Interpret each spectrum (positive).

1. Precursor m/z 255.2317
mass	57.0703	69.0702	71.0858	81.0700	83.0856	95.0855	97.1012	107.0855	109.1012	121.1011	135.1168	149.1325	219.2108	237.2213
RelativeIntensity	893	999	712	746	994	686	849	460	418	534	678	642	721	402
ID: The ion is C16H31O2+. It comes off at 8.3 min.
Annotated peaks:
- m/z 237.2213 C16H29O+ loss of H2O
- m/z 219.2108 C16H27+ loss of 2 H2O
- m/z 135.1168 C10H15+
- m/z 121.1011 C9H13+
- m/z 109.1012 C8H13+
- m/z 107.0855 C8H11+
- m/z 97.1012 C7H13+
- m/z 95.0855 C7H11+
- m/z 83.0856 C6H11+
- m/z 81.0700 C6H9+
- m/z 71.0858 C5H11+
- m/z 69.0702 C5H9+
- m/z 57.0703 C4H9+

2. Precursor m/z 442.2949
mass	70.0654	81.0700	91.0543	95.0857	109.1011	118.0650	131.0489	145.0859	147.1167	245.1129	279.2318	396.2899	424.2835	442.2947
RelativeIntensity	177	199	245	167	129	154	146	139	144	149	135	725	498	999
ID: The ion is C27H40NO4+. It comes off at 8.3 min.
Annotated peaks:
- m/z 442.2947 C27H40NO4+ (precursor)
- m/z 424.2835 C27H38NO3+ loss of H2O
- m/z 396.2899 C26H38NO2+ loss of CH2O2
- m/z 279.2318 C18H31O2+
- m/z 147.1167 C11H15+
- m/z 145.0859 C7H13O3+
- m/z 131.0489 C9H7O+
- m/z 118.0650 C8H8N+
- m/z 109.1011 C8H13+
- m/z 95.0857 C7H11+
- m/z 91.0543 C7H7+
- m/z 81.0700 C6H9+
- m/z 70.0654 C4H8N+

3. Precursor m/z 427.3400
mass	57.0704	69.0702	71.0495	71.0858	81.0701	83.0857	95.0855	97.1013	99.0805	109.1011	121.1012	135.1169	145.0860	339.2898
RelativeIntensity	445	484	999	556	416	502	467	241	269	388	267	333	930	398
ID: Best ion formula, uncertain: C25H47O5+. It comes off at 8.3 min.
Annotated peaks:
- m/z 339.2898 C21H39O3+ loss of C4H8O2
- m/z 145.0860 C7H13O3+
- m/z 135.1169 C10H15+
- m/z 121.1012 C9H13+
- m/z 109.1011 C8H13+
- m/z 99.0805 C6H11O+
- m/z 97.1013 C7H13+
- m/z 95.0855 C7H11+
- m/z 83.0857 C6H11+
- m/z 81.0701 C6H9+
- m/z 71.0858 C5H11+
- m/z 71.0495 C4H7O+
- m/z 69.0702 C5H9+
- m/z 57.0704 C4H9+

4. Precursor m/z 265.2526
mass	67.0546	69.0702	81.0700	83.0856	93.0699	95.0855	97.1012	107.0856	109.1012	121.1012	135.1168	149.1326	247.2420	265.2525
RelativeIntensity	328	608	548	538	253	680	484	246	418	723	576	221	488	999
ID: The ion is C18H33O+. It comes off at 8.4 min.
Annotated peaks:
- m/z 265.2525 C18H33O+ (precursor)
- m/z 247.2420 C18H31+ loss of H2O
- m/z 149.1326 C11H17+
- m/z 135.1168 C10H15+
- m/z 121.1012 C9H13+
- m/z 109.1012 C8H13+
- m/z 107.0856 C8H11+
- m/z 97.1012 C7H13+
- m/z 95.0855 C7H11+
- m/z 93.0699 C7H9+
- m/z 83.0856 C6H11+
- m/z 81.0700 C6H9+
- m/z 69.0702 C5H9+
- m/z 67.0546 C5H7+

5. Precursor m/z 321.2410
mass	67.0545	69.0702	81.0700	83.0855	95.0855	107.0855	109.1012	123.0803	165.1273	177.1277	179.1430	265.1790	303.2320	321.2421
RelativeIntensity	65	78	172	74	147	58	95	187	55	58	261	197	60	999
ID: The ion is C20H33O3+. It comes off at 8.4 min.
Annotated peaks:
- m/z 321.2421 C20H33O3+ (precursor)
- m/z 303.2320 C20H31O2+ loss of H2O
- m/z 265.1790 C16H25O3+ loss of C4H8
- m/z 179.1430 C12H19O+
- m/z 177.1277 C12H17O+
- m/z 165.1273 C11H17O+
- m/z 123.0803 C8H11O+
- m/z 109.1012 C8H13+
- m/z 107.0855 C8H11+
- m/z 95.0855 C7H11+
- m/z 83.0855 C6H11+
- m/z 81.0700 C6H9+
- m/z 69.0702 C5H9+
- m/z 67.0545 C5H7+

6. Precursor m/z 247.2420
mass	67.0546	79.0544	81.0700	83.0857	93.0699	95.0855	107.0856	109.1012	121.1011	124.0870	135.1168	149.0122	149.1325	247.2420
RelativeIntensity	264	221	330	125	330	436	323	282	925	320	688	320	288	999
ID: The ion is C18H31+. It comes off at 8.4 min.
Annotated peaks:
- m/z 247.2420 C18H31+ (precursor)
- m/z 149.1325 C11H17+ loss of C7H14
- m/z 135.1168 C10H15+
- m/z 121.1011 C9H13+
- m/z 109.1012 C8H13+
- m/z 107.0856 C8H11+
- m/z 95.0855 C7H11+
- m/z 93.0699 C7H9+
- m/z 83.0857 C6H11+
- m/z 81.0700 C6H9+
- m/z 79.0544 C6H7+
- m/z 67.0546 C5H7+

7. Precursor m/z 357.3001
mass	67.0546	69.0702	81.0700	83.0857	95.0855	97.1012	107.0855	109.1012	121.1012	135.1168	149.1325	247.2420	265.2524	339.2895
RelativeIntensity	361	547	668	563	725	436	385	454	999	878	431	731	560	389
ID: Lipid MG 18:1 (C21H40O4, [M+H]+); chains and positions are not fixed. It comes off at 8.4 min.
Annotated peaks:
- m/z 339.2895 C21H39O3+ loss of H2O
- m/z 265.2524 C18H33O+ loss of C3H8O3
- m/z 247.2420 C18H31+
- m/z 149.1325 C11H17+
- m/z 135.1168 C10H15+
- m/z 121.1012 C9H13+
- m/z 109.1012 C8H13+
- m/z 107.0855 C8H11+
- m/z 97.1012 C7H13+
- m/z 95.0855 C7H11+
- m/z 83.0857 C6H11+
- m/z 81.0700 C6H9+
- m/z 69.0702 C5H9+
- m/z 67.0546 C5H7+

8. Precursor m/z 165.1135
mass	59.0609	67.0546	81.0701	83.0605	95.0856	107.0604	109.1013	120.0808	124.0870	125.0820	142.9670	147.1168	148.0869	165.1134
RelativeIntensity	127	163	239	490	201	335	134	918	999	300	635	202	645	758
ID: The ion is C8H13N4+. It comes off at 8.4 min.
Annotated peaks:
- m/z 165.1134 C8H13N4+ (precursor)
- m/z 148.0869 C8H10N3+ loss of NH3
- m/z 125.0820 C5H9N4+ loss of C3H4
- m/z 124.0870 C6H10N3+ loss of C2H3N
- m/z 107.0604 C6H7N2+ loss of C2H6N2
- m/z 83.0605 C4H7N2+ loss of C4H6N2
- m/z 81.0701 C6H9+ loss of C2H4N4
- m/z 67.0546 C5H7+ loss of C3H6N4
- m/z 59.0609 C2H7N2+

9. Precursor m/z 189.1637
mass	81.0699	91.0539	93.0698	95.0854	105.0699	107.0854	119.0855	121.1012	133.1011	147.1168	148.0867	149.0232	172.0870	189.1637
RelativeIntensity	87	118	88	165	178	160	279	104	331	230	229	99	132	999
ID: The ion is C14H21+. It comes off at 8.5 min.
Annotated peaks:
- m/z 189.1637 C14H21+ (precursor)
- m/z 147.1168 C11H15+ loss of C3H6
- m/z 133.1011 C10H13+ loss of C4H8
- m/z 121.1012 C9H13+ loss of C5H8
- m/z 119.0855 C9H11+ loss of C5H10
- m/z 107.0854 C8H11+ loss of C6H10
- m/z 105.0699 C8H9+ loss of C6H12
- m/z 95.0854 C7H11+ loss of C7H10
- m/z 93.0698 C7H9+ loss of C7H12
- m/z 91.0539 C7H7+ loss of C7H14
- m/z 81.0699 C6H9+
Structure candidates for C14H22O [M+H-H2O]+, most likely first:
- C=C(C)C1CCC2(C)CCC(O)C=C2C1: 4%
- CC1=CC2(C=CC(C)O2)C(C(C)C)CC1: 3%
- 7,7-dimethyl-6-methylidenetricyclo[6.2.1.01,5]undecan-3-ol, C=C1C2CC(O)CC23CCC(C3)C1(C)C: 3%
- not listed: 90%

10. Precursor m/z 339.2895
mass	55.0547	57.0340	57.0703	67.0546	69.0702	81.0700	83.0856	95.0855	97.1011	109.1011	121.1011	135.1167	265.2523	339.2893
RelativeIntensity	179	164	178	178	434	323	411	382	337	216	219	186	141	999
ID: C21H39O3+; most likely C21H40O4 as [M+H-H2O]+. No structure assigned. It comes off at 8.5 min.
Annotated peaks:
- m/z 339.2893 C21H39O3+ (precursor)
- m/z 265.2523 C18H33O+ loss of C3H6O2
- m/z 135.1167 C10H15+
- m/z 121.1011 C9H13+
- m/z 109.1011 C8H13+
- m/z 97.1011 C7H13+
- m/z 95.0855 C7H11+
- m/z 83.0856 C6H11+
- m/z 81.0700 C6H9+
- m/z 69.0702 C5H9+
- m/z 67.0546 C5H7+
- m/z 57.0703 C4H9+
- m/z 57.0340 C3H5O+
- m/z 55.0547 C4H7+

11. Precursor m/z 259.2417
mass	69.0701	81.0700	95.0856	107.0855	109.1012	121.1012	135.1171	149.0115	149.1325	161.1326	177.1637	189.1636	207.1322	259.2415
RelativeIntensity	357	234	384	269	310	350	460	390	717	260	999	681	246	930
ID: The ion is C19H31+. It comes off at 8.5 min.
Annotated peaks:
- m/z 259.2415 C19H31+ (precursor)
- m/z 189.1636 C14H21+ loss of C5H10
- m/z 177.1637 C13H21+ loss of C6H10
- m/z 161.1326 C12H17+ loss of C7H14
- m/z 149.1325 C11H17+
- m/z 135.1171 C10H15+
- m/z 121.1012 C9H13+
- m/z 109.1012 C8H13+
- m/z 107.0855 C8H11+
- m/z 95.0856 C7H11+
- m/z 81.0700 C6H9+
- m/z 69.0701 C5H9+

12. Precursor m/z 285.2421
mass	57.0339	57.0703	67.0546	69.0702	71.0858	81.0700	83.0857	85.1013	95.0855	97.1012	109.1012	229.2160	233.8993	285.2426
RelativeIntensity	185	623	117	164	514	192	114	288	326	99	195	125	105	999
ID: [M+H-H2O]+ of MG 14:0, C17H34O4; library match, given at the level the spectrum supports. Branching and the place of the chain on the backbone are not determined. It comes off at 8.5 min.
Annotated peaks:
- m/z 285.2426 C17H33O3+ (precursor)
- m/z 229.2160 C14H29O2+ loss of C3H4O
- m/z 109.1012 C8H13+
- m/z 97.1012 C7H13+
- m/z 95.0855 C7H11+
- m/z 85.1013 C6H13+
- m/z 83.0857 C6H11+
- m/z 81.0700 C6H9+
- m/z 71.0858 C5H11+
- m/z 69.0702 C5H9+
- m/z 67.0546 C5H7+
- m/z 57.0703 C4H9+
- m/z 57.0339 C3H5O+

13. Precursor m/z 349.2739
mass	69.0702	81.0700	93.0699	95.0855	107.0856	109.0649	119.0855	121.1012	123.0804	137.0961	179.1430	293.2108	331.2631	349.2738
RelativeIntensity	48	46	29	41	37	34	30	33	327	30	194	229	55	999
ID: The ion is C22H37O3+. It comes off at 8.6 min.
Annotated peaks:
- m/z 349.2738 C22H37O3+ (precursor)
- m/z 331.2631 C22H35O2+ loss of H2O
- m/z 293.2108 C18H29O3+ loss of C4H8
- m/z 179.1430 C12H19O+
- m/z 137.0961 C9H13O+
- m/z 123.0804 C8H11O+
- m/z 121.1012 C9H13+
- m/z 119.0855 C9H11+
- m/z 109.0649 C7H9O+
- m/z 107.0856 C8H11+
- m/z 95.0855 C7H11+
- m/z 93.0699 C7H9+
- m/z 81.0700 C6H9+
- m/z 69.0702 C5H9+

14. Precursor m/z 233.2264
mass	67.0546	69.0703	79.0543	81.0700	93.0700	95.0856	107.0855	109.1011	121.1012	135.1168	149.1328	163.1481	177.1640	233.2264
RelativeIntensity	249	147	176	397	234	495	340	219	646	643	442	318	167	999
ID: The ion is C17H29+. It comes off at 8.6 min.
Annotated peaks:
- m/z 233.2264 C17H29+ (precursor)
- m/z 177.1640 C13H21+ loss of C4H8
- m/z 163.1481 C12H19+ loss of C5H10
- m/z 149.1328 C11H17+ loss of C6H12
- m/z 135.1168 C10H15+ loss of C7H14
- m/z 121.1012 C9H13+
- m/z 109.1011 C8H13+
- m/z 107.0855 C8H11+
- m/z 95.0856 C7H11+
- m/z 93.0700 C7H9+
- m/z 81.0700 C6H9+
- m/z 79.0543 C6H7+
- m/z 69.0703 C5H9+
- m/z 67.0546 C5H7+

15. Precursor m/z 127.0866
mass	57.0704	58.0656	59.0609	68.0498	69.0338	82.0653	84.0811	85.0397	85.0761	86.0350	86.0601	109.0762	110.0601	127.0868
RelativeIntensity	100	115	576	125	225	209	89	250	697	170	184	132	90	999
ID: The ion is C6H11N2O+. It comes off at 8.6 min.
Annotated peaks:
- m/z 127.0868 C6H11N2O+ (precursor)
- m/z 110.0601 C6H8NO+ loss of NH3
- m/z 109.0762 C6H9N2+ loss of H2O
- m/z 86.0601 C4H8NO+ loss of C2H3N
- m/z 85.0761 C4H9N2+ loss of C2H2O
- m/z 85.0397 C3H5N2O+ loss of C3H6
- m/z 84.0811 C5H10N+ loss of HNCO
- m/z 82.0653 C5H8N+ loss of CH3NO
- m/z 69.0338 C4H5O+ loss of C2H6N2
- m/z 68.0498 C4H6N+ loss of C2H5NO
- m/z 59.0609 C2H7N2+ loss of C4H4O
- m/z 58.0656 C3H8N+ loss of C3H3NO
- m/z 57.0704 C4H9+ loss of C2H2N2O

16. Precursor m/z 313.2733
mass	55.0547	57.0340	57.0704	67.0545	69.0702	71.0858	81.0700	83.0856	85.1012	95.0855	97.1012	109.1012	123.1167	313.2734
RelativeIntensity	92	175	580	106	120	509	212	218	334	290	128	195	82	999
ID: The ion is C19H37O3+. It comes off at 8.6 min.
Annotated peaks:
- m/z 313.2734 C19H37O3+ (precursor)
- m/z 123.1167 C9H15+
- m/z 109.1012 C8H13+
- m/z 97.1012 C7H13+
- m/z 95.0855 C7H11+
- m/z 85.1012 C6H13+
- m/z 83.0856 C6H11+
- m/z 81.0700 C6H9+
- m/z 71.0858 C5H11+
- m/z 69.0702 C5H9+
- m/z 67.0545 C5H7+
- m/z 57.0704 C4H9+
- m/z 57.0340 C3H5O+
- m/z 55.0547 C4H7+

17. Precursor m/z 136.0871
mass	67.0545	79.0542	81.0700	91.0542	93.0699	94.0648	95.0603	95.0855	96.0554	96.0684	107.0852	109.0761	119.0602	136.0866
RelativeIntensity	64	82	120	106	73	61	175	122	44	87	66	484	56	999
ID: The ion is C7H10N3+. It comes off at 8.6 min.
Annotated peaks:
- m/z 136.0866 C7H10N3+ (precursor)
- m/z 119.0602 C7H7N2+ loss of NH3
- m/z 109.0761 C6H9N2+ loss of HCN
- m/z 96.0554 C4H6N3+ loss of C3H4
- m/z 95.0603 C5H7N2+ loss of C2H3N
- m/z 94.0648 C6H8N+ loss of CH2N2
- m/z 81.0700 C6H9+ loss of CHN3
- m/z 79.0542 C6H7+ loss of CH3N3
- m/z 67.0545 C5H7+ loss of C2H3N3

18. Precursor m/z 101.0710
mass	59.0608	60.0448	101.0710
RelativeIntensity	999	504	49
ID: The ion is C4H9N2O+. It comes off at 8.7 min.
Annotated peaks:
- m/z 101.0710 C4H9N2O+ (precursor)
- m/z 60.0448 C2H6NO+ loss of C2H3N
- m/z 59.0608 C2H7N2+ loss of C2H2O

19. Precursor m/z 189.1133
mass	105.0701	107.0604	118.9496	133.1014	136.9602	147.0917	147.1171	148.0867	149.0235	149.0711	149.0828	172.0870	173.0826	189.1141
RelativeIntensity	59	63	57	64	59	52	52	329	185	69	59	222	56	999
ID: The ion is C10H13N4+. It comes off at 8.7 min.
Annotated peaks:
- m/z 189.1141 C10H13N4+ (precursor)
- m/z 173.0826 C9H9N4+ loss of CH4
- m/z 172.0870 C10H10N3+ loss of NH3
- m/z 149.0828 C7H9N4+ loss of C3H4
- m/z 148.0867 C8H10N3+ loss of C2H3N
- m/z 147.0917 C9H11N2+ loss of CH2N2
- m/z 107.0604 C6H7N2+ loss of C4H6N2
- m/z 105.0701 C8H9+ loss of C2H4N4

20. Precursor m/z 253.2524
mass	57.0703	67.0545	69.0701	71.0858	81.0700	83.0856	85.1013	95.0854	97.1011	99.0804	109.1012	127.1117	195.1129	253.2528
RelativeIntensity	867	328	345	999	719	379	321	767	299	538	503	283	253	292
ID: The ion is C17H33O+. It comes off at 8.7 min.
Annotated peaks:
- m/z 253.2528 C17H33O+ (precursor)
- m/z 127.1117 C8H15O+
- m/z 109.1012 C8H13+
- m/z 99.0804 C6H11O+
- m/z 97.1011 C7H13+
- m/z 95.0854 C7H11+
- m/z 85.1013 C6H13+
- m/z 83.0856 C6H11+
- m/z 81.0700 C6H9+
- m/z 71.0858 C5H11+
- m/z 69.0701 C5H9+
- m/z 67.0545 C5H7+
- m/z 57.0703 C4H9+

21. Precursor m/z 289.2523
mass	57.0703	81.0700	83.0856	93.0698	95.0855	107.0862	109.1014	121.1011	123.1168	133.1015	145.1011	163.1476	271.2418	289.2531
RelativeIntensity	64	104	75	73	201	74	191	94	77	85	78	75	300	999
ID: The ion is C20H33O+. It comes off at 8.7 min.
Annotated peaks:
- m/z 289.2531 C20H33O+ (precursor)
- m/z 271.2418 C20H31+ loss of H2O
- m/z 163.1476 C12H19+
- m/z 145.1011 C11H13+
- m/z 133.1015 C10H13+
- m/z 123.1168 C9H15+
- m/z 121.1011 C9H13+
- m/z 109.1014 C8H13+
- m/z 107.0862 C8H11+
- m/z 95.0855 C7H11+
- m/z 93.0698 C7H9+
- m/z 83.0856 C6H11+
- m/z 81.0700 C6H9+
- m/z 57.0703 C4H9+

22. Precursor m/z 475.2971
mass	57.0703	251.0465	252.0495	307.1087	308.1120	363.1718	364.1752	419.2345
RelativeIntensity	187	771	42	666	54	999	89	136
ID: C28H44O4P+; most likely C28H43O4P as [M+H]+. No structure assigned. It comes off at 8.7 min.
Annotated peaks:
- m/z 419.2345 C24H36O4P+ loss of C4H8
- m/z 363.1718 C20H28O4P+
- m/z 307.1087 C16H20O4P+
- m/z 251.0465 C12H12O4P+
- m/z 57.0703 C4H9+
Structure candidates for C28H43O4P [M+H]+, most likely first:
- bis(2,4-ditert-butylphenyl) hydrogen phosphate, CC(C)(C)c1ccc(OP(=O)(O)Oc2ccc(C(C)(C)C)cc2C(C)(C)C)c(C(C)(C)C)c1: 30%
- bis(2,6-ditert-butylphenyl) hydrogen phosphate, CC(C)(C)c1cccc(C(C)(C)C)c1OP(=O)(O)Oc1c(C(C)(C)C)cccc1C(C)(C)C: 7%
- CC(C)(C)CC(C)(C)c1ccc(OP(=O)(O)Oc2ccc(C(C)(C)CC(C)(C)C)cc2)cc1: 4%
- bis(3,5-ditert-butylphenyl) hydrogen phosphate, CC(C)(C)c1cc(OP(=O)(O)Oc2cc(C(C)(C)C)cc(C(C)(C)C)c2)cc(C(C)(C)C)c1: 3%
- not listed: 56%

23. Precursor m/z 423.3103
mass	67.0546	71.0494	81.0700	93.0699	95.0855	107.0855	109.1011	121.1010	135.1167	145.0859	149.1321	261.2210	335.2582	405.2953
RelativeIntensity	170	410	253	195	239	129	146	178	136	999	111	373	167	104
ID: The ion is C25H43O5+. It comes off at 8.7 min.
Annotated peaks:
- m/z 335.2582 C21H35O3+ loss of C4H8O2
- m/z 261.2210 C18H29O+
- m/z 149.1321 C11H17+
- m/z 145.0859 C7H13O3+
- m/z 135.1167 C10H15+
- m/z 121.1010 C9H13+
- m/z 109.1011 C8H13+
- m/z 107.0855 C8H11+
- m/z 95.0855 C7H11+
- m/z 93.0699 C7H9+
- m/z 81.0700 C6H9+
- m/z 71.0494 C4H7O+
- m/z 67.0546 C5H7+

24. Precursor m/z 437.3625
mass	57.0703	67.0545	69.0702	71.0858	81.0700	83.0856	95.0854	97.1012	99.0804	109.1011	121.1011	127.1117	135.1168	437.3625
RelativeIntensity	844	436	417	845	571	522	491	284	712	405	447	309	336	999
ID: The ion is C27H49O4+. It comes off at 8.8 min.
Annotated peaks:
- m/z 437.3625 C27H49O4+ (precursor)
- m/z 135.1168 C10H15+
- m/z 127.1117 C8H15O+
- m/z 121.1011 C9H13+
- m/z 109.1011 C8H13+
- m/z 99.0804 C6H11O+
- m/z 97.1012 C7H13+
- m/z 95.0854 C7H11+
- m/z 83.0856 C6H11+
- m/z 81.0700 C6H9+
- m/z 71.0858 C5H11+
- m/z 69.0702 C5H9+
- m/z 67.0545 C5H7+
- m/z 57.0703 C4H9+

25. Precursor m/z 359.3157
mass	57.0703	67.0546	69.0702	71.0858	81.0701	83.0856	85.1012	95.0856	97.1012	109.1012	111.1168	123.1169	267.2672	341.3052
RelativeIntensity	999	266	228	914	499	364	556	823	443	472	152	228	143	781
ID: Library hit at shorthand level: MG 18:0 | C21H42O4 | [M+H]+. The spectrum gives chain length, not branching or attachment site. It comes off at 8.8 min.
Annotated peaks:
- m/z 341.3052 C21H41O3+ loss of H2O
- m/z 267.2672 C18H35O+ loss of C3H8O3
- m/z 123.1169 C9H15+
- m/z 111.1168 C8H15+
- m/z 109.1012 C8H13+
- m/z 97.1012 C7H13+
- m/z 95.0856 C7H11+
- m/z 85.1012 C6H13+
- m/z 83.0856 C6H11+
- m/z 81.0701 C6H9+
- m/z 71.0858 C5H11+
- m/z 69.0702 C5H9+
- m/z 67.0546 C5H7+
- m/z 57.0703 C4H9+

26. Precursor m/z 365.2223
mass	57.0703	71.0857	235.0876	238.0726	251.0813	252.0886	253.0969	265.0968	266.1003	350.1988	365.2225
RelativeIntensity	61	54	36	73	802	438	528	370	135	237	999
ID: C23H29N2O2+; most likely C23H28N2O2 as [M+H]+. No structure assigned. It comes off at 8.9 min.
Annotated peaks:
- m/z 365.2225 C23H29N2O2+ (precursor)
- m/z 350.1988 C22H26N2O2+•
- m/z 265.0968 C16H13N2O2+
- m/z 253.0969 C15H13N2O2+
- m/z 252.0886 C15H12N2O2+•
- m/z 251.0813 C15H11N2O2+
- m/z 235.0876 C15H11N2O+
- m/z 71.0857 C5H11+
- m/z 57.0703 C4H9+
Structure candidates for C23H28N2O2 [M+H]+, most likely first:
- 1-(methylamino)-4-(octylamino)anthracene-9,10-dione, CCCCCCCCNc1ccc(NC)c2c1C(=O)c1ccccc1C2=O: 47%
- 1-(2-ethylhexylamino)-4-(methylamino)anthracene-9,10-dione, CCCCC(CC)CNc1ccc(NC)c2c1C(=O)c1ccccc1C2=O: 18%
- not listed: 35%

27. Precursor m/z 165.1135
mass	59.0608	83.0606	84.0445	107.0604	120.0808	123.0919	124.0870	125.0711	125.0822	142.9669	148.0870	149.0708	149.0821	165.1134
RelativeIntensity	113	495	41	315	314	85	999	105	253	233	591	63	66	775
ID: The ion is C8H13N4+. It comes off at 8.9 min.
Annotated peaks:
- m/z 165.1134 C8H13N4+ (precursor)
- m/z 149.0821 C7H9N4+ loss of CH4
- m/z 148.0870 C8H10N3+ loss of NH3
- m/z 125.0822 C5H9N4+ loss of C3H4
- m/z 124.0870 C6H10N3+ loss of C2H3N
- m/z 123.0919 C7H11N2+ loss of CH2N2
- m/z 107.0604 C6H7N2+ loss of C2H6N2
- m/z 83.0606 C4H7N2+ loss of C4H6N2
- m/z 59.0608 C2H7N2+

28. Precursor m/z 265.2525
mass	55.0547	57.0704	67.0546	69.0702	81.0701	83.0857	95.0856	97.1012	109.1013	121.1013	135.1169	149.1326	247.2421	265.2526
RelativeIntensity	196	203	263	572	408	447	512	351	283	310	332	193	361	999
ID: Lipid FA 18:1 (C18H34O2, [M+H-H2O]+), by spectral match. The chain is known only by its carbons and double bonds. It comes off at 9.0 min.
Annotated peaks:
- m/z 265.2526 C18H33O+ (precursor)
- m/z 247.2421 C18H31+ loss of H2O
- m/z 149.1326 C11H17+
- m/z 135.1169 C10H15+
- m/z 121.1013 C9H13+
- m/z 109.1013 C8H13+
- m/z 97.1012 C7H13+
- m/z 95.0856 C7H11+
- m/z 83.0857 C6H11+
- m/z 81.0701 C6H9+
- m/z 69.0702 C5H9+
- m/z 67.0546 C5H7+
- m/z 57.0704 C4H9+
- m/z 55.0547 C4H7+

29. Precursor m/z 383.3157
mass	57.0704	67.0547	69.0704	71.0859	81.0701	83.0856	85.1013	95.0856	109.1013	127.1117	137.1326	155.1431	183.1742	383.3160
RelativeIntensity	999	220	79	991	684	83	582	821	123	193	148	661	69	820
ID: The ion is C23H43O4+. It comes off at 9.0 min.
Annotated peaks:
- m/z 383.3160 C23H43O4+ (precursor)
- m/z 183.1742 C12H23O+
- m/z 155.1431 C10H19O+
- m/z 137.1326 C10H17+
- m/z 127.1117 C8H15O+
- m/z 109.1013 C8H13+
- m/z 95.0856 C7H11+
- m/z 85.1013 C6H13+
- m/z 83.0856 C6H11+
- m/z 81.0701 C6H9+
- m/z 71.0859 C5H11+
- m/z 69.0704 C5H9+
- m/z 67.0547 C5H7+
- m/z 57.0704 C4H9+

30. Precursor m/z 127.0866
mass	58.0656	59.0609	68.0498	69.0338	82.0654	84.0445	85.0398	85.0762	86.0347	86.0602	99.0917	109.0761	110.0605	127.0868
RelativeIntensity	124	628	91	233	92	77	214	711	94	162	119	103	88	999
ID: The ion is C6H11N2O+. It comes off at 9.1 min.
Annotated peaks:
- m/z 127.0868 C6H11N2O+ (precursor)
- m/z 110.0605 C6H8NO+ loss of NH3
- m/z 109.0761 C6H9N2+ loss of H2O
- m/z 99.0917 C5H11N2+ loss of CO
- m/z 86.0602 C4H8NO+ loss of C2H3N
- m/z 85.0762 C4H9N2+ loss of C2H2O
- m/z 85.0398 C3H5N2O+ loss of C3H6
- m/z 84.0445 C4H6NO+ loss of C2H5N
- m/z 82.0654 C5H8N+ loss of CH3NO
- m/z 69.0338 C4H5O+ loss of C2H6N2
- m/z 68.0498 C4H6N+ loss of C2H5NO
- m/z 59.0609 C2H7N2+ loss of C4H4O
- m/z 58.0656 C3H8N+ loss of C3H3NO

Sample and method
Source given for the study: food fermentation metagenome
Instrument: Q Exactive
Preparation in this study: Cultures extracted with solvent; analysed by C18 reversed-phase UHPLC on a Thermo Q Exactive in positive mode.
Method: C18 RP-UHPLC positive, Q Exactive
Dataset: cheese cultures - Jan 2018
Tags: cheese, bacteria, fungi, untargeted
Accession: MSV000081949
